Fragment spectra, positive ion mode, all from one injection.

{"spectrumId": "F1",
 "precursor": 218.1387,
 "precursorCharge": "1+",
 "peaks": [[183.1016, 100, "C10H15O3+"], [99.0440, 28, "C5H7O2+"], [165.0910, 27, "C10H13O2+"], [87.0441, 25, "C4H7O2+"], [155.1066, 12, "C9H15O2+"], [123.0804, 10, "C8H11O+"], [127.0752, 8, "C7H11O2+"], [137.0962, 7, "C9H13O+"], [125.0598, 6, "C7H9O2+"], [184.1049, 5], [95.0854, 5, "C7H11+"], [141.0909, 4, "C8H13O2+"]]}
Ion formula C10H20NO4+; adduct and structure open. Estimated probability 1.00. RT 71 s.

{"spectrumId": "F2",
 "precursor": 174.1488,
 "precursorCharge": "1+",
 "peaks": [[87.0441, 100, "C4H7O2+"], [156.1384, 69, "C9H18NO+"], [174.1489, 57, "precursor"], [128.1434, 41], [144.1384, 33], [151.9377, 28], [58.0656, 19], [146.0812, 15], [155.1068, 15], [97.0649, 14, "C6H9O+"], [95.0855, 14, "C7H11+"], [130.1229, 11], [133.9269, 10], [99.0442, 9], [69.0339, 9, "C4H5O+"], [59.0496, 9, "C3H7O+"], [100.0757, 9], [74.0603, 9]]}
Ion formula C9H20NO2+; adduct and structure open. Estimated probability 1.00. RT 86 s.

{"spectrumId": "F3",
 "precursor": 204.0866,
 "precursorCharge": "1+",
 "peaks": [[60.0448, 100, "C2H6NO+"], [204.0866, 28, "precursor"], [114.0550, 22, "C5H8NO2+"], [96.0443, 17, "C5H6NO+"], [97.0284, 12, "C5H5O2+"], [126.0549, 12, "C6H8NO2+"], [85.0285, 8, "C4H5O2+"], [168.0655, 6, "C8H10NO3+"], [169.0860, 6], [84.0444, 6, "C4H6NO+"], [138.0550, 5, "C7H8NO2+"], [110.0600, 5, "C6H8NO+"], [68.0498, 4, "C4H6N+"], [99.0441, 4, "C5H7O2+"]]}
Ion formula C8H14NO5+; adduct and structure open. Class: Organooxygen compounds. Estimated probability 1.00. RT 70 s.

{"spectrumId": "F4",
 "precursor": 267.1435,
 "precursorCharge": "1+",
 "peaks": [[89.0597, 100, "C4H9O2+"], [73.0287, 90, "C3H5O2+"], [133.0860, 41, "C6H13O3+"], [239.1483, 12, "C10H23O6+"], [245.0110, 10], [199.0285, 7], [84.0808, 6], [99.0439, 6, "C5H7O2+"], [209.0784, 5], [209.0122, 5], [87.0440, 5, "C4H7O2+"], [195.1222, 4, "C8H19O5+"], [109.0648, 4, "C7H9O+"], [84.9597, 4]]}
Likely formula C11H22O7 ([M+H]+, ion C11H23O7+). Class: Carboxylic acids and derivatives. Estimated probability 0.97. RT 78 s.
Chance of each structure for C11H22O7 [M+H]+: O=COCCOCCOCCOCCOCCO (in silico) (0.22); none of these (0.78)

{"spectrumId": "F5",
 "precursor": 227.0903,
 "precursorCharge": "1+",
 "peaks": [[167.0703, 100, "C9H11O3+"], [227.0892, 43, "precursor"], [177.0547, 34, "C10H9O3+"], [109.0648, 20, "C7H9O+"], [149.0598, 18, "C9H9O2+"], [151.0755, 18, "C9H11O2+"], [121.0648, 12, "C8H9O+"], [209.0802, 12, "C11H13O4+"], [149.0962, 12, "C10H13O+"], [123.0802, 11, "C8H11O+"], [99.0441, 10, "C5H7O2+"], [95.0491, 9, "C6H7O+"], [93.0698, 9, "C7H9+"], [107.0856, 8, "C8H11+"], [167.1063, 8], [137.0596, 7, "C8H9O2+"], [127.0755, 7, "C7H11O2+"], [71.0495, 6, "C4H7O+"]]}
Likely formula C11H14O5 ([M+H]+, ion C11H15O5+). Estimated probability 0.91. RT 82 s.

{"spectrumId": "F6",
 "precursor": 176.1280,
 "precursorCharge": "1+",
 "peaks": [[141.0910, 100, "C8H13O2+"], [87.0441, 72, "C4H7O2+"], [128.9507, 33], [123.0804, 31, "C8H11O+"], [146.9614, 23], [97.0648, 21, "C6H9O+"], [125.0024, 19], [81.0700, 18, "C6H9+"], [148.0968, 18], [95.0855, 14, "C7H11+"], [135.9451, 10], [153.9561, 9], [104.0705, 9], [55.9349, 8], [106.9917, 7], [59.0495, 7, "C3H7O+"], [158.0813, 7], [88.0474, 7]]}
Likely formula C8H14O3 ([M+NH4]+, ion C8H18NO3+). Estimated probability 0.97. RT 75 s.

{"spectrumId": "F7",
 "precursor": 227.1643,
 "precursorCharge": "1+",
 "peaks": [[125.0961, 100, "C8H13O+"], [167.0703, 67], [151.1118, 40, "C10H15O+"], [123.0804, 39, "C8H11O+"], [109.1012, 38, "C8H13+"], [209.1537, 34, "C13H21O2+"], [99.0441, 28, "C5H7O2+"], [69.0338, 22, "C4H5O+"], [71.0494, 21, "C4H7O+"], [109.0648, 20, "C7H9O+"], [125.0598, 18, "C7H9O2+"], [177.0547, 18], [191.1430, 18, "C13H19O+"], [107.0856, 16, "C8H11+"], [85.0649, 15, "C5H9O+"], [93.0699, 15, "C7H9+"], [133.1011, 15, "C10H13+"], [127.1117, 13, "C8H15O+"]]}
Likely formula C13H22O3 ([M+H]+, ion C13H23O3+). Estimated probability 0.98. RT 90 s.

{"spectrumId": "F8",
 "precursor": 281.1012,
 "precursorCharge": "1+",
 "peaks": [[263.0911, 100, "C14H15O5+"], [81.0336, 95, "C5H5O+"], [221.0808, 52, "C12H13O4+"], [281.1005, 33, "precursor"], [235.0963, 26, "C13H15O4+"], [204.0780, 23, "C12H12O3+•"], [191.0702, 22, "C11H11O3+"], [223.0952, 20], [220.0730, 19, "C12H12O4+•"], [209.0808, 18, "C11H13O4+"], [86.0965, 17], [185.0810, 16, "C9H13O4+"], [219.0659, 16, "C12H11O4+"], [55.0183, 15, "C3H3O+"], [181.0859, 13, "C10H13O3+"], [192.0777, 13, "C11H12O3+•"], [234.0888, 13, "C13H14O4+•"], [87.0441, 12, "C4H7O2+"]]}
Formula only (level 4): ion C14H17O6+; adduct uncertain. RT 99 s.

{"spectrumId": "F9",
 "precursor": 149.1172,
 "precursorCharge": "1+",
 "peaks": [[73.0651, 100, "C4H9O+"], [59.0496, 69, "C3H7O+"], [105.0335, 42], [122.0192, 17], [87.0441, 15, "C4H7O2+"], [131.0856, 13], [91.0542, 7], [57.0340, 7, "C3H5O+"], [107.0854, 6], [56.9652, 6], [138.0439, 6], [135.0440, 6], [93.0699, 6], [121.0649, 5], [99.0033, 5], [129.0385, 5], [55.0184, 5, "C3H3O+"], [125.9610, 5]]}
Likely formula C7H16O3 ([M+H]+, ion C7H17O3+). Estimated probability 0.93. RT 93 s.

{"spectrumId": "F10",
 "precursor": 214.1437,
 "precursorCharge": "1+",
 "peaks": [[155.0703, 100, "C8H11O3+"], [140.0468, 74, "C7H8O3+•"], [163.0392, 64], [107.0491, 55, "C7H7O+"], [153.0911, 43, "C9H13O2+"], [135.0805, 36, "C9H11O+"], [156.0737, 34], [95.0492, 34, "C6H7O+"], [164.0424, 34], [109.0648, 27, "C7H9O+"], [135.0441, 25], [107.0856, 25, "C8H11+"], [141.0502, 23], [85.0649, 21, "C5H9O+"], [149.0961, 20, "C10H13O+"], [195.1018, 20], [93.0700, 20, "C7H9+"], [167.0705, 20]]}
Likely formula C11H16O3 ([M+NH4]+, ion C11H20NO3+). Estimated probability 0.96. RT 89 s.

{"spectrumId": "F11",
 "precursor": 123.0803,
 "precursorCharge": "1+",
 "peaks": [[79.0180, 100, "C5H3O+"], [88.0232, 56], [123.0803, 41, "precursor"], [56.9652, 28], [95.0855, 25, "C7H11+"], [67.0546, 18, "C5H7+"], [70.0128, 16], [107.0855, 13], [81.0700, 12, "C6H9+"], [79.0544, 8, "C6H7+"], [95.0491, 7, "C6H7O+"], [93.0698, 6, "C7H9+"], [104.0706, 5], [109.0284, 5]]}
Likely formula C8H10O ([M+H]+, ion C8H11O+). Estimated probability 0.96. RT 74 s.

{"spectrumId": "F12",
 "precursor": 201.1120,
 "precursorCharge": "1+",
 "peaks": [[99.0441, 100, "C5H7O2+"], [183.1017, 57, "C10H15O3+"], [165.0911, 32, "C10H13O2+"], [155.1067, 26, "C9H15O2+"], [137.0961, 22, "C9H13O+"], [127.0754, 21, "C7H11O2+"], [123.0804, 19, "C8H11O+"], [141.0910, 19, "C8H13O2+"], [95.0856, 17, "C7H11+"], [125.0597, 14, "C7H9O2+"], [71.0494, 12, "C4H7O+"], [97.0649, 10, "C6H9O+"], [81.0701, 10, "C6H9+"], [93.0699, 10, "C7H9+"], [119.0855, 9, "C9H11+"], [147.0804, 7, "C10H11O+"], [109.0649, 7, "C7H9O+"], [109.1012, 6, "C8H13+"]]}
Likely formula C10H16O4 ([M+H]+, ion C10H17O4+). Estimated probability 0.91. RT 85 s.
Chance of each structure for C10H16O4 [M+H]+: 6,9-dioxo-decanoic acid, CC(=O)CCC(=O)CCCCC(=O)O (0.31); none of these (0.69)

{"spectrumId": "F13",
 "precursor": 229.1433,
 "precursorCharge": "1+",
 "peaks": [[95.0491, 100, "C6H7O+"], [99.0440, 70, "C5H7O2+"], [153.0909, 32, "C9H13O2+"], [135.0803, 22, "C9H11O+"], [109.0648, 21, "C7H9O+"], [169.1222, 19, "C10H17O2+"], [151.1117, 9, "C10H15O+"], [71.0494, 8, "C4H7O+"], [133.1011, 7, "C10H13+"], [175.1116, 6, "C12H15O+"], [93.0699, 6, "C7H9+"], [193.1222, 6, "C12H17O2+"], [211.1326, 5, "C12H19O3+"], [123.0803, 4, "C8H11O+"], [95.0854, 4, "C7H11+"]]}
Likely formula C12H20O4 ([M+H]+, ion C12H21O4+). Estimated probability 0.96. RT 98 s.

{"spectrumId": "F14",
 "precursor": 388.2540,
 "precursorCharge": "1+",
 "peaks": [[89.0597, 100, "C4H9O2+ (*CCOCCO)"], [133.0859, 56, "C6H13O3+ (*CCOCCOCCO)"], [371.2273, 21, "C16H35O9+"], [177.1123, 15, "C8H17O4+ (*CCOCCOCCOCCO)"], [87.0441, 5, "C4H7O2+"]]}
[M+NH4]+ of C16H34O9: Octaethylene glycol, OCCOCCOCCOCCOCCOCCOCCOCCO. Estimated probability 0.91. RT 69 s.
Chance of each structure for C16H34O9 [M+NH4]+: Octaethylene glycol, OCCOCCOCCOCCOCCOCCOCCOCCO (0.91); none of these (0.09)

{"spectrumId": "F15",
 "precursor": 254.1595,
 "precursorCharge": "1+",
 "peaks": [[87.0441, 100, "C4H7O2+"], [131.0702, 15, "C6H11O3+"], [219.1228, 11, "C10H19O5+"], [213.0428, 5]]}
Likely formula C10H20O6 ([M+NH4]+, ion C10H24NO6+). Estimated probability 0.96. RT 70 s.
Chance of each structure for C10H20O6 [M+NH4]+: O=CCOCCOCCOCCOCCO (0.07); 2-[2-[2-(2-hydroxyethoxy)ethoxy]ethoxy]ethyl acetate, CC(=O)OCCOCCOCCOCCO (in silico) (0.03); none of these (0.90)

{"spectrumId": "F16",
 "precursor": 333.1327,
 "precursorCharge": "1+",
 "peaks": [[167.0703, 100, "C9H11O3+"], [137.0597, 94, "C8H9O2+"], [149.0597, 7], [168.0738, 5]]}
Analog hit: Epiafzelechin Trimethyl Ether | COc1ccc(C2Oc3cc(OC)cc(OC)c3CC2O)cc1 | [M+H]+ | delta +15.9949 | +O. Ion C18H21O6+, neutral C18H20O6. The formula is firmer than the structure. RT 86 s.

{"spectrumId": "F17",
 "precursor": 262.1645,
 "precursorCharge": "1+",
 "peaks": [[184.1333, 100, "C10H18NO2+"], [209.1171, 67, "C12H17O3+"], [116.0706, 58], [120.0807, 50], [245.1381, 47, "C12H21O5+"], [167.1067, 39, "C10H15O2+"], [81.0700, 37, "C6H9+"], [262.1654, 35, "precursor"], [227.1276, 35, "C12H19O4+"], [123.0804, 29, "C8H11O+"], [191.1064, 27, "C12H15O2+"], [87.0440, 25, "C4H7O2+"], [197.1169, 23, "C11H17O3+"], [181.1223, 22, "C11H17O2+"], [163.1117, 21, "C11H15O+"], [226.1441, 21, "C12H20NO3+"], [182.1533, 18, "C11H20NO+"], [179.1067, 18, "C11H15O2+"]]}
Ion formula C12H24NO5+; adduct and structure open. Estimated probability 0.99. RT 98 s.

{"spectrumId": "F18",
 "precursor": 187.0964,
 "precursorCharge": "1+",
 "peaks": [[123.0804, 100, "C8H11O+"], [151.0754, 40, "C9H11O2+"], [95.0855, 40, "C7H11+"], [85.0284, 24, "C4H5O2+"], [81.0699, 24, "C6H9+"], [169.0859, 21, "C9H13O3+"], [141.0909, 17, "C8H13O2+"], [114.0552, 14], [105.0698, 12, "C8H9+"], [127.0753, 12, "C7H11O2+"], [109.0648, 12, "C7H9O+"], [163.9401, 11], [79.0543, 11, "C6H7+"], [55.9348, 10], [99.0804, 9, "C6H11O+"], [126.0551, 7], [127.0389, 7, "C6H7O3+"], [181.9511, 7]]}
Ion formula C9H15O4+; adduct and structure open. Estimated probability 1.00. RT 80 s.

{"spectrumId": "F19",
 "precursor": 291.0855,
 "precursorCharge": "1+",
 "peaks": [[139.0390, 100, "C7H7O3+"], [123.0440, 51, "C7H7O2+"], [147.0440, 20, "C9H7O2+"], [165.0547, 15, "C9H9O3+"], [207.0652, 8, "C11H11O4+"], [161.0598, 6, "C10H9O2+"]]}
epicatechin, C15H14O6, [M+H]+, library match (level 2). SMILES Oc1cc(O)c2c(c1)OC(c1ccc(O)c(O)c1)C(O)C2 The isomer 3`,4,4`,5,7-Pentahydroxyflavan (Oc1cc(O)c2c(c1)OC(c1ccc(O)c(O)c1)CC2O) fits about as well. Compound class: Phenylpropanoids and polyketides > Flavonoids. RT 67 s.

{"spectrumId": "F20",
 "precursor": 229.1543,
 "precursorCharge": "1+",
 "peaks": [[116.0706, 100, "C5H10NO2+"], [86.0965, 59, "C5H12N+"], [123.0804, 33, "C8H11O+"], [165.0909, 21, "C10H13O2+"], [229.1548, 13, "precursor"], [70.0654, 11, "C4H8N+"], [84.9597, 9], [201.0067, 7], [109.0648, 6, "C7H9O+"], [167.0704, 6], [167.1062, 6, "C10H15O2+"], [182.9964, 5], [166.0953, 5], [151.0753, 5, "C9H11O2+"], [99.0442, 5, "C5H7O2+"], [85.0649, 4, "C5H9O+"], [124.0840, 4]]}
Likely formula C11H20N2O3 ([M+H]+, ion C11H21N2O3+). Class: Carboxylic acids and derivatives. Estimated probability 0.99. RT 72 s.
Chance of each structure for C11H20N2O3 [M+H]+: H-Ile-Pro-OH, CCC(C)C(N)C(=O)N1CCCC1C(=O)O (0.16); Leucylproline, CC(C)CC(N)C(=O)N1CCCC1C(=O)O (0.15); 1-[(2S)-2-aminohexanoyl]pyrrolidine-2-carboxylic acid, CCCCC(N)C(=O)N1CCCC1C(=O)O (0.04); none of these (0.65)

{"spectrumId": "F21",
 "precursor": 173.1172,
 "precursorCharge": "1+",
 "peaks": [[97.0648, 100, "C6H9O+"], [141.0910, 76, "C8H13O2+"], [95.0855, 21, "C7H11+"], [123.0804, 19, "C8H11O+"], [81.0700, 19, "C6H9+"], [149.9404, 4]]}
Likely formula C9H16O3 ([M+H]+, ion C9H17O3+). Estimated probability 0.96. RT 99 s.
Chance of each structure for C9H16O3 [M+H]+: methyl 3-(oxan-3-yl)propanoate, COC(=O)CCC1CCCOC1 (0.11); none of these (0.89)

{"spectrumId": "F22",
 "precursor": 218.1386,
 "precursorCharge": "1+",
 "peaks": [[183.1016, 100, "C10H15O3+"], [99.0440, 30, "C5H7O2+"], [165.0911, 28, "C10H13O2+"], [155.1067, 13, "C9H15O2+"], [87.0441, 11, "C4H7O2+"], [123.0803, 9, "C8H11O+"], [137.0961, 8, "C9H13O+"], [125.0598, 8, "C7H9O2+"], [143.0703, 8, "C7H11O3+"], [127.0753, 7, "C7H11O2+"], [176.0392, 7], [168.0256, 6], [97.0647, 6, "C6H9O+"], [141.0910, 5, "C8H13O2+"], [184.1048, 5], [93.0700, 5, "C7H9+"], [119.0856, 5, "C9H11+"], [147.0804, 5, "C10H11O+"]]}
Likely formula C10H16O4 ([M+NH4]+, ion C10H20NO4+). Estimated probability 0.96. RT 95 s.
Chance of each structure for C10H16O4 [M+NH4]+: 6,9-dioxo-decanoic acid, CC(=O)CCC(=O)CCCCC(=O)O (0.17); none of these (0.83)

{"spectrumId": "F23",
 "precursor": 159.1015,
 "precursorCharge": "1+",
 "peaks": [[141.0909, 100, "C8H13O2+"], [97.0648, 57, "C6H9O+"], [123.0803, 53, "C8H11O+"], [81.0700, 52, "C6H9+"], [113.9637, 51], [128.9507, 46], [55.9348, 45], [95.0855, 44, "C7H11+"], [146.9613, 32], [131.9742, 23], [135.9453, 20], [153.9560, 16], [72.9374, 16], [90.9477, 15], [85.0284, 15, "C4H5O2+"], [125.0025, 13], [125.9610, 12], [99.0805, 10, "C6H11O+"]]}
Likely formula C8H14O3 ([M+H]+, ion C8H15O3+). Estimated probability 0.98. RT 78 s.

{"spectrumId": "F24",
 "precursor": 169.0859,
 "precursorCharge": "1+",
 "peaks": [[123.0804, 100, "C8H11O+"], [109.0284, 61, "C6H5O2+"], [141.0546, 59, "C7H9O3+"], [95.0855, 51, "C7H11+"], [109.0648, 39, "C7H9O+"], [151.0755, 34, "C9H11O2+"], [169.0859, 27, "precursor"], [81.0699, 22, "C6H9+"], [105.0698, 19, "C8H9+"], [111.0440, 15, "C6H7O2+"], [79.0544, 15, "C6H7+"], [127.0390, 15, "C6H7O3+"], [133.0646, 13, "C9H9O+"], [125.0597, 11, "C7H9O2+"], [81.0337, 11, "C5H5O+"], [95.0491, 10, "C6H7O+"], [97.0648, 10, "C6H9O+"], [126.0312, 10]]}
Ion formula C9H13O3+; adduct and structure open. Estimated probability 1.00. RT 77 s.

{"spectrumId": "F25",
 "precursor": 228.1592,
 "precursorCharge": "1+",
 "peaks": [[123.0804, 100, "C8H11O+"], [116.0706, 91], [165.0911, 72, "C10H13O2+"], [86.0965, 56], [167.0704, 18], [151.0755, 15, "C9H11O2+"], [84.9598, 15], [109.0649, 13, "C7H9O+"], [201.0070, 11], [70.0655, 11], [183.1016, 10, "C10H15O3+"], [182.9965, 10], [99.0442, 10, "C5H7O2+"], [95.0491, 9, "C6H7O+"], [95.0855, 8, "C7H11+"], [125.0598, 8, "C7H9O2+"], [109.1012, 8, "C8H13+"], [163.9405, 8]]}
Ion formula C12H22NO3+; adduct and structure open. Estimated probability 1.00. RT 72 s.

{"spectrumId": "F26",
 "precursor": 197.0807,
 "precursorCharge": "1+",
 "peaks": [[151.0391, 100, "C8H7O3+"], [179.0703, 33, "C10H11O3+"], [73.0287, 33, "C3H5O2+"], [125.0597, 29, "C7H9O2+"], [197.0808, 13, "precursor"], [151.0747, 5, "C9H11O2+"], [137.0598, 5, "C8H9O2+"], [182.0574, 5]]}
Ion formula C10H13O4+; adduct and structure open. Class: Organooxygen compounds. Estimated probability 1.00. RT 96 s.

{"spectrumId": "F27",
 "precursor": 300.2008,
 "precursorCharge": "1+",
 "peaks": [[89.0597, 100, "C4H9O2+ (*CCOCCO)"], [133.0859, 56, "C6H13O3+ (*CCOCCOCCO)"], [283.1747, 37, "C12H27O7+"], [177.1123, 16], [183.1016, 10, "C10H15O3+"], [87.0442, 5, "C4H7O2+"]]}
[M+NH4]+ of C12H26O7: Hexaethylene glycol, OCCOCCOCCOCCOCCOCCO. Class: Organooxygen compounds. Estimated probability 0.94. RT 83 s.
Chance of each structure for C12H26O7 [M+NH4]+: Hexaethylene glycol, OCCOCCOCCOCCOCCOCCO (0.94); none of these (0.06)

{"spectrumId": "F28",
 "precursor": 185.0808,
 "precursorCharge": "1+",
 "peaks": [[153.0546, 100, "C8H9O3+"], [125.0597, 42, "C7H9O2+"], [185.0809, 36, "precursor"], [154.0626, 28, "C8H10O3+•"], [139.0753, 8], [170.0574, 8], [110.0362, 6]]}
Putatively 3,4,5-Trimethoxyphenol (C9H12O4, [M+H]+): O(C)c1c(OC)cc(O)cc1OC. Belongs to Phenols. RT 93 s.

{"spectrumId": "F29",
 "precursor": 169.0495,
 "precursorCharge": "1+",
 "peaks": [[141.0546, 100, "C7H9O3+"], [109.0648, 65], [169.0495, 64, "precursor"], [109.0284, 56, "C6H5O2+"], [123.0804, 33], [111.0440, 31, "C6H7O2+"], [81.0700, 22, "C6H9+"], [151.0754, 22], [126.0311, 21, "C6H6O3+•"], [95.0855, 15], [81.0336, 10, "C5H5O+"], [79.0544, 7, "C6H7+"], [127.0393, 6, "C6H7O3+"], [95.0491, 6, "C6H7O+"], [141.0907, 5], [105.0699, 5], [154.0262, 5], [107.0855, 5]]}
Ion formula C8H9O4+; adduct and structure open. Estimated probability 1.00. RT 87 s.

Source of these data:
Source given for the study: environmental samples
Instrument: Q Exactive
Preparation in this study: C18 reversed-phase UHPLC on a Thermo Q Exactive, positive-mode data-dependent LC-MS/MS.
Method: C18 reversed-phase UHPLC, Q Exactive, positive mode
Dataset: EMP 500 Metabolomics
